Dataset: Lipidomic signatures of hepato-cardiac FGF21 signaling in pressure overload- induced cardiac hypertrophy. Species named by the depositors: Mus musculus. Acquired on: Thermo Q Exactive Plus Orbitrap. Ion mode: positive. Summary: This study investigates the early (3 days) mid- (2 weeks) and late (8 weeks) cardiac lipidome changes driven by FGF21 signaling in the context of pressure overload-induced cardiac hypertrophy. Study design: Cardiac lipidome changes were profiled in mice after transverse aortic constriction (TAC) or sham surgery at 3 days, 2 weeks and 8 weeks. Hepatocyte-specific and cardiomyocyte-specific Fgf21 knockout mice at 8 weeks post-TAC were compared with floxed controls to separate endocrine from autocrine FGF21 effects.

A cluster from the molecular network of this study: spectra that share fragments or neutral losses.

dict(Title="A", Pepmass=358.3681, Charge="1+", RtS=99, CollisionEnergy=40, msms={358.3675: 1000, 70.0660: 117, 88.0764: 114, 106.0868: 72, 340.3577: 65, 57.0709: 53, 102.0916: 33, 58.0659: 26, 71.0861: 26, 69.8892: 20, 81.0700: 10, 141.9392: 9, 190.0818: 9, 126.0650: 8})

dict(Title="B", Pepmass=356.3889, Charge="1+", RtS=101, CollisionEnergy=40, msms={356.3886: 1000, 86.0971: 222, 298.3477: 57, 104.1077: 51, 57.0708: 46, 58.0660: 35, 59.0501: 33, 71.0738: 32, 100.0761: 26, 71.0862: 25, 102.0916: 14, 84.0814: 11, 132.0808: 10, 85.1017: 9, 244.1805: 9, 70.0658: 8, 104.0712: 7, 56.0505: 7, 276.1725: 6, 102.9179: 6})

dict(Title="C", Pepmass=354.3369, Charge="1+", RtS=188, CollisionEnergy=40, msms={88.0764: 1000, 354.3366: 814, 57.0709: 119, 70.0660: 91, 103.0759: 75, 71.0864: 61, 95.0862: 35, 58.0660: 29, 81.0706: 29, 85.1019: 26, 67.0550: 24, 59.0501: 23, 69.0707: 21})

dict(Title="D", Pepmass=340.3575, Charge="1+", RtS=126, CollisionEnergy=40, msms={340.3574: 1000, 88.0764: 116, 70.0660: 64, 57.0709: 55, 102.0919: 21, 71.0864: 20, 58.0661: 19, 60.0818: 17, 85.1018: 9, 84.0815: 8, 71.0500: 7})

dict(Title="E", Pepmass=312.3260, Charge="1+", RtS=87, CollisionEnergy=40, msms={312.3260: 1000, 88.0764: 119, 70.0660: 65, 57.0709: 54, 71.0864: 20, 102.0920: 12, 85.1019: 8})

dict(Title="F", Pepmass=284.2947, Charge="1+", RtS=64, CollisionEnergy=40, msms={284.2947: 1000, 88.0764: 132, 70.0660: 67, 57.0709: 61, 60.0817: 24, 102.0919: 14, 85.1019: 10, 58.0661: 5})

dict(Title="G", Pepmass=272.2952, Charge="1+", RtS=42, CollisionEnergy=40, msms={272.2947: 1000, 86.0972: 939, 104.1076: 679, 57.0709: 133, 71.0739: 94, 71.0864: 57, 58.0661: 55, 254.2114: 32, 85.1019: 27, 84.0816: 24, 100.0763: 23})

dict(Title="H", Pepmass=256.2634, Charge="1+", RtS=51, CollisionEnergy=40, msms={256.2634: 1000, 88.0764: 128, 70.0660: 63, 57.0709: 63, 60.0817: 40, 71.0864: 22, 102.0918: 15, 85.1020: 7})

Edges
A - D: 18.0105 (+H2O)
D - H: 84.0942 (+C6H12)
D - F: 56.0629 (+C4H8)
D - E: 28.0316 (+C2H4)
C - D: 13.9793 (+O -H2)
B - D: 16.0314 (+CH4)
G - H: 16.0318 (+CH4)

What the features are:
A: Tentative: Stearyldiethanolamine (C22H47NO2, [M+H]+), CCCCCCCCCCCCCCCCCCN(CCO)CCO, or a close isomer. The spectrum does not place double bonds or branches.
D: Ion C22H46NO+, likely [M+H]+ of C22H45NO; structure open.
H: Ion formula C16H34NO+; adduct and structure open. Class: Organonitrogen compounds. May be an in-source fragment. Confidence 1.00.
F: Ion C18H38NO+, likely [M+H]+ of C18H37NO; structure open. Confidence 0.88.
E: Main product ions: 88.0764 C4H10NO+, 70.0660 C4H8N+. Ion C20H42NO+, likely [M+H]+ of C20H41NO; structure open. Confidence 0.93.
C: Ion C22H44NO2+, likely [M+H]+ of C22H43NO2; structure open.
B: Tentative composition C23H50NO+. Confidence 0.77.
G: Ion C17H38NO+, likely [M]+ of C17H38NO; structure open.
